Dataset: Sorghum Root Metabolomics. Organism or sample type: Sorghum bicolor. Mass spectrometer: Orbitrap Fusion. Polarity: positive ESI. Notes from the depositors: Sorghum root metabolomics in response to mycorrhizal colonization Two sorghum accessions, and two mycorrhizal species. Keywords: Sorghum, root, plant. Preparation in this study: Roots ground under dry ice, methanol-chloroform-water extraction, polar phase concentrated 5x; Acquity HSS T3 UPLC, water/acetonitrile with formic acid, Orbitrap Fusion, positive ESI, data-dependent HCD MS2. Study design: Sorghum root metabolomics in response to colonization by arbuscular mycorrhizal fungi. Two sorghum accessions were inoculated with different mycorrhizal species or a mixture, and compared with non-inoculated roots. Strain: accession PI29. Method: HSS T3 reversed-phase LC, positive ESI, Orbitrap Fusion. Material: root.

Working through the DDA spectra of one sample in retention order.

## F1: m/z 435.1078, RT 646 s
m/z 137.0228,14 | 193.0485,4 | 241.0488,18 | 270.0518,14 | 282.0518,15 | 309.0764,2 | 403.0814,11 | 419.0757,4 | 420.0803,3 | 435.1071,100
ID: No confident match or formula.

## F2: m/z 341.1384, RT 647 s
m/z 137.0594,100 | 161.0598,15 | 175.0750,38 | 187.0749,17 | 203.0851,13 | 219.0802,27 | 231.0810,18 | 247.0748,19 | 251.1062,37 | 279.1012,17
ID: Fragments: 251.1062 C17H15O2+, 219.0802 C16H11O+, 175.0750 C11H11O2+, 137.0594 C8H9O2+. Ion formula C20H21O5+; adduct and structure open.

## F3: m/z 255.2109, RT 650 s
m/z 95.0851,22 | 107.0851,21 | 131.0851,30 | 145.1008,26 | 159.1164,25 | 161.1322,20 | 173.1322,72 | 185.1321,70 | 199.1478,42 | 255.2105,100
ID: Peaks explained: 199.1478 C15H19+, 185.1321 C14H17+, 173.1322 C13H17+. Ion formula C19H27+; adduct and structure open.

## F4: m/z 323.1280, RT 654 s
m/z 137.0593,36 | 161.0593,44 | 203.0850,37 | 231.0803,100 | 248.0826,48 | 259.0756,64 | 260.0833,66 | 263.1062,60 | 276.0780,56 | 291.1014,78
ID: Assigned ions: 291.1014 C19H15O3+, 263.1062 C18H15O2+, 231.0803 C17H11O+, 203.0850 C16H11+, 161.0593 C10H9O2+, 137.0593 C8H9O2+. Ion formula C20H19O4+; adduct and structure open.

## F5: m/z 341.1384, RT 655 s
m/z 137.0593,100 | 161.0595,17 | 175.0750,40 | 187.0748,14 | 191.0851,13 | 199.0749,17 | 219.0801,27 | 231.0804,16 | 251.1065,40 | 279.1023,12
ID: Peaks explained: 251.1065 C17H15O2+, 175.0750 C11H11O2+, 137.0593 C8H9O2+. Ion formula C20H21O5+; adduct and structure open.
Ranked candidates for C20H22O6 [M+H-H2O]+: Dehydrodiconiferyl alcohol, COc1cc(C2Oc3c(OC)cc(C=CCO)cc3C2CO)ccc1O (0.09); COc1cc(C2Oc3cc(C=CCO)cc(OC)c3C2CO)ccc1O (0.03); not listed (0.88)

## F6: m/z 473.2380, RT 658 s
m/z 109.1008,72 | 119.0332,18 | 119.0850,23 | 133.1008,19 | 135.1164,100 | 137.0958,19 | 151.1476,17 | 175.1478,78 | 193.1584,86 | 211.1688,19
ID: Fragments: 211.1688 C13H23O2+, 193.1584 C13H21O+, 175.1478 C13H19+, 135.1164 C10H15+, 119.0850 C9H11+, 109.1008 C8H13+. Ion formula C23H37O10+; adduct and structure open. Likely class: Fatty Acyls.

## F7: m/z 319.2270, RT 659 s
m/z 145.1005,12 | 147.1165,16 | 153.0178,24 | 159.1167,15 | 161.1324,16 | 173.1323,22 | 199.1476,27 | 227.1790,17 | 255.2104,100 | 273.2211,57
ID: Fragment formulas: 273.2211 C19H29O+, 255.2104 C19H27+, 199.1476 C15H19+. Ion formula C20H31O3+; adduct and structure open.

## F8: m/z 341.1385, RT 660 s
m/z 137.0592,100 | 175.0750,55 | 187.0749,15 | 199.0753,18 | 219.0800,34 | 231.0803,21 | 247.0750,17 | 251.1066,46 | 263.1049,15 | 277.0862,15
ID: Fragment formulas: 251.1066 C17H15O2+, 175.0750 C11H11O2+, 137.0592 C8H9O2+. Ion formula C20H21O5+; adduct and structure open.
Ranked candidates for C20H22O6 [M+H-H2O]+: Dehydrodiconiferyl alcohol, COc1cc(C2Oc3c(OC)cc(C=CCO)cc3C2CO)ccc1O (0.09); COc1cc(C2Oc3cc(C=CCO)cc(OC)c3C2CO)ccc1O (0.03); not listed (0.88)

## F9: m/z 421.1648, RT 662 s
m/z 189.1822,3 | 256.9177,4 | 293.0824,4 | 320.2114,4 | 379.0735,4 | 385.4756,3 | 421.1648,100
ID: Not annotated.

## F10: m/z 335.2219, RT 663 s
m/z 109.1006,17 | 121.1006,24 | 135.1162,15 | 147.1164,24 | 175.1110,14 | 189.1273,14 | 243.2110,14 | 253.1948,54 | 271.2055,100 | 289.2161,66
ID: Main product ions: 289.2161 C19H29O2+, 271.2055 C19H27O+, 253.1948 C19H25+. Ion C20H31O4+, likely [M+H]+ of C20H30O4; structure open.
Ranked candidates for C20H30O4 [M+H]+: C=CC1(C)CC(O)C2(CCC3C(C)(C(=O)O)CCCC3(C)C2=O)C1 (0.11); 8alpha-8-Hydroxy-12-oxo-13-abieten-18-oic acid, CC(C)C1=CC2(O)CCC3C(C)(C(=O)O)CCCC3(C)C2CC1=O (0.05); CC1C(=O)C23CCC4C(C)(C(=O)O)CCCC4(C)C2(O)CCC1C3 (0.04); not listed (0.80)

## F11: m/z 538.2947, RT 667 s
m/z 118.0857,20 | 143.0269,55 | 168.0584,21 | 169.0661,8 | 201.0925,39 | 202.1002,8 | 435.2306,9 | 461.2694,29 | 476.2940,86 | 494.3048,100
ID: Unassigned.

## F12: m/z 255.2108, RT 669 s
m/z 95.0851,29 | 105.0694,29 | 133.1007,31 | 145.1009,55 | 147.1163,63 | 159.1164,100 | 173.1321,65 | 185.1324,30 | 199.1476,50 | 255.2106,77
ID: Fragments: 173.1321 C13H17+, 159.1164 C12H15+, 147.1163 C11H15+. Ion formula C19H27+; adduct and structure open. Likely class: Steroids and steroid derivatives.

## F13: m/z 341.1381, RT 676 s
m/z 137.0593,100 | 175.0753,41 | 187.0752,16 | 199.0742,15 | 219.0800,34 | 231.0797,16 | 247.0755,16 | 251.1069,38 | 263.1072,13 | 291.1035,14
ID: Ion formula C20H21O5+; adduct and structure open.
Ranked candidates for C20H22O6 [M+H-H2O]+: Dehydrodiconiferyl alcohol, COc1cc(C2Oc3c(OC)cc(C=CCO)cc3C2CO)ccc1O (0.09); COc1cc(C2Oc3cc(C=CCO)cc(OC)c3C2CO)ccc1O (0.03); not listed (0.88)

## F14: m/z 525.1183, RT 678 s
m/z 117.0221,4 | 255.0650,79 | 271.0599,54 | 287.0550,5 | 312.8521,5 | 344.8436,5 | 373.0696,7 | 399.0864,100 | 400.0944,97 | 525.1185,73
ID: Unknown.

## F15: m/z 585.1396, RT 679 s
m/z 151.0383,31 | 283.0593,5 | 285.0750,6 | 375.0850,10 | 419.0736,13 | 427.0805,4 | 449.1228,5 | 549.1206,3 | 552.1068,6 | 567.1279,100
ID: Assigned ions: 567.1279 C32H23O10+, 151.0383 C8H7O3+. Ion formula probably C32H25O11+.

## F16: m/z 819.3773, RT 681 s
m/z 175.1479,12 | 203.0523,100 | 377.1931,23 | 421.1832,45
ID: Unknown.

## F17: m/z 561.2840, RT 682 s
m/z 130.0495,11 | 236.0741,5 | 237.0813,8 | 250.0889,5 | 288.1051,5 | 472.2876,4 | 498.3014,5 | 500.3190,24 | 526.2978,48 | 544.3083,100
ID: Unassigned.

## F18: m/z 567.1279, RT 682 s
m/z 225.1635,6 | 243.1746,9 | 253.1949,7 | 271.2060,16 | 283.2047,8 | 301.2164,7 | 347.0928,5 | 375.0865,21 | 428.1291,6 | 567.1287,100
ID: Not annotated.

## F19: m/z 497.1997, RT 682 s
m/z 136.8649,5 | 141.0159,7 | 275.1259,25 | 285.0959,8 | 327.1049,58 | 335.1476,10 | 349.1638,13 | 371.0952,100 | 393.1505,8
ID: Not annotated.

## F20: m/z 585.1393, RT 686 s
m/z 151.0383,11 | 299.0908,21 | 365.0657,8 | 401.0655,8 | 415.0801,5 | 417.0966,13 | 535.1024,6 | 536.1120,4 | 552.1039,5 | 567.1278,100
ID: Fragments: 567.1278 C32H23O10+, 417.0966 C24H17O7+, 299.0908 C17H15O5+, 151.0383 C8H7O3+. Ion C32H25O11+, likely [M+H]+ of C32H24O11; structure open.

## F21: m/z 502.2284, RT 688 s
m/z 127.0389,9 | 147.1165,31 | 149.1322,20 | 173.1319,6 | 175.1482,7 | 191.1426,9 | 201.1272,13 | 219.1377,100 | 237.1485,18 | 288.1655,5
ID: Peaks explained: 237.1485 C14H21O3+, 219.1377 C14H19O2+, 149.1322 C11H17+, 147.1165 C11H15+. Ion C23H36NO11+, likely [M+NH4]+ of C23H32O11; structure open.

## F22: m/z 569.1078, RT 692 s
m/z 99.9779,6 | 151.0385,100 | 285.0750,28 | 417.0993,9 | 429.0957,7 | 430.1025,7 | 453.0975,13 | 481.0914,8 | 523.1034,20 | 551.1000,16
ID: Assigned ions: 481.0914 C28H17O8+, 429.0957 C25H17O7+, 285.0750 C16H13O5+, 151.0385 C8H7O3+. Ion formula C31H21O11+; adduct and structure open.

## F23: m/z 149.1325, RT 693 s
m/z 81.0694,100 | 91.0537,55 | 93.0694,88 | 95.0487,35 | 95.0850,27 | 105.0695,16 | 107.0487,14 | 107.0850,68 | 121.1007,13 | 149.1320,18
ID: Fragments: 107.0850 C8H11+, 105.0695 C8H9+, 95.0850 C7H11+, 93.0694 C7H9+, 91.0537 C7H7+, 81.0694 C6H9+. Ion formula C11H17+; adduct and structure open.

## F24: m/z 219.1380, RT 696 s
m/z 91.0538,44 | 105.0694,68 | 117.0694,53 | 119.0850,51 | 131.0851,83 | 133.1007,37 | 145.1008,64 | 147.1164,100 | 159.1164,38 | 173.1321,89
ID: Ion formula C14H19O2+; adduct and structure open.

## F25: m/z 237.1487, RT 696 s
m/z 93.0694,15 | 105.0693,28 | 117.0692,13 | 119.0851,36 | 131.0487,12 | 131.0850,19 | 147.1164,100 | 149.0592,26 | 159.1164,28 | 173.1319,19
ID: Ion formula C14H21O3+; adduct and structure open.

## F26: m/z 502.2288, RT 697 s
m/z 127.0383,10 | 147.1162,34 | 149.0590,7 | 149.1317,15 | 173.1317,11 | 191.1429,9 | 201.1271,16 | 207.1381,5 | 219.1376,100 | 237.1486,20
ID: Ion C23H36NO11+, likely [M+NH4]+ of C23H32O11; structure open.

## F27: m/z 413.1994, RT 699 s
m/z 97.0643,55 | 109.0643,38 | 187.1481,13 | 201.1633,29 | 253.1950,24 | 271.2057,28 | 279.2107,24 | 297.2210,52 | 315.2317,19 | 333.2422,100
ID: Fragments: 333.2422 C21H33O3+, 109.0643 C7H9O+, 97.0643 C6H9O+. Ion C21H33O6S+, likely [M+H]+ of C21H32O6S; structure open. Likely class: Steroids and steroid derivatives.

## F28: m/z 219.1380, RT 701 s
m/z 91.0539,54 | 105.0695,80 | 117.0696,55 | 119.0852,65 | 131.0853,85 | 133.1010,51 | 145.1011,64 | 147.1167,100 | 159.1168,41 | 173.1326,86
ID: Peaks explained: 173.1326 C13H17+, 147.1167 C11H15+, 131.0853 C10H11+, 105.0695 C8H9+. Ion formula C14H19O2+; adduct and structure open.

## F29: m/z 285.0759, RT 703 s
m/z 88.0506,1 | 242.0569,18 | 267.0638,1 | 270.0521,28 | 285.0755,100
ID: Ion formula C16H13O5+; adduct and structure open. May be an in-source fragment.

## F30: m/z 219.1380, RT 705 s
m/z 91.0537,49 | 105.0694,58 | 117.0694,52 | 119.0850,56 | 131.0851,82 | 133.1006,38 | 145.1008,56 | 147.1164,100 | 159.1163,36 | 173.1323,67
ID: Ion formula C14H19O2+; adduct and structure open.

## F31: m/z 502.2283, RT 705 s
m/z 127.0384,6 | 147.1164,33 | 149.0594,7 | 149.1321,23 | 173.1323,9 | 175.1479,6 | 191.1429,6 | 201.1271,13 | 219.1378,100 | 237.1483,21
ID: Main product ions: 219.1378 C14H19O2+, 149.1321 C11H17+, 147.1164 C11H15+. Ion C23H36NO11+, likely [M+NH4]+ of C23H32O11; structure open.

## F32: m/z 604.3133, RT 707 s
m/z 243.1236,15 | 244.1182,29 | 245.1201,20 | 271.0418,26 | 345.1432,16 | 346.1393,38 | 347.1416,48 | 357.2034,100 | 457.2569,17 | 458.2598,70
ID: No annotation.

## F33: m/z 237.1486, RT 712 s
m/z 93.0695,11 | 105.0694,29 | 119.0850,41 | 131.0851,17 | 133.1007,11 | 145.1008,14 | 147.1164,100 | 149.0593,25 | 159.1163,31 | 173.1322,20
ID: Fragments: 147.1164 C11H15+, 119.0850 C9H11+. Ion C14H21O3+, likely [M+H]+ of C14H20O3; structure open.

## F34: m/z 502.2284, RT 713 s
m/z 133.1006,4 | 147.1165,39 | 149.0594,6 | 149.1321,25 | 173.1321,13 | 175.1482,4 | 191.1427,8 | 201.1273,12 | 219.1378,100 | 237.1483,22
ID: Peaks explained: 219.1378 C14H19O2+, 149.1321 C11H17+, 147.1165 C11H15+. Ion C23H36NO11+, likely [M+NH4]+ of C23H32O11; structure open.

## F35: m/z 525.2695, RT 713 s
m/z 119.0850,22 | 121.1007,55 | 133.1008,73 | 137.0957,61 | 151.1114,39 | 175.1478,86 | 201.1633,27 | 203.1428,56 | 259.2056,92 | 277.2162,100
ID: No annotation.

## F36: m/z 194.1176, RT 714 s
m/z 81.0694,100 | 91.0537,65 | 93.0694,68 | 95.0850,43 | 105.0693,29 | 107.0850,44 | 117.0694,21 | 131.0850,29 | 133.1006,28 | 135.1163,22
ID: Peaks explained: 93.0694 C7H9+, 91.0537 C7H7+, 81.0694 C6H9+. Ion formula C11H16NO2+; adduct and structure open.

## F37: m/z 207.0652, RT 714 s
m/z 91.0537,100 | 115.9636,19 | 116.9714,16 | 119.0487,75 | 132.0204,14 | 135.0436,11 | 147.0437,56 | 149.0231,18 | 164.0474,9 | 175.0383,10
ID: Peaks explained: 149.0231 C8H5O3+, 147.0437 C9H7O2+, 119.0487 C8H7O+, 91.0537 C7H7+. Ion formula C11H11O4+; adduct and structure open. Likely class: Cinnamic acids and derivatives.

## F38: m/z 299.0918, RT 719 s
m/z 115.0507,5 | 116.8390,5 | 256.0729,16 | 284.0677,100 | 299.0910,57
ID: Ion C17H15O5+, likely [M+H]+ of C17H14O5; structure open.
Ranked candidates for C17H14O5 [M+H]+: Apigenin dimethyl ether, COc1ccc(-c2cc(=O)c3c(O)cc(OC)cc3o2)cc1 (0.10); not listed (0.90)
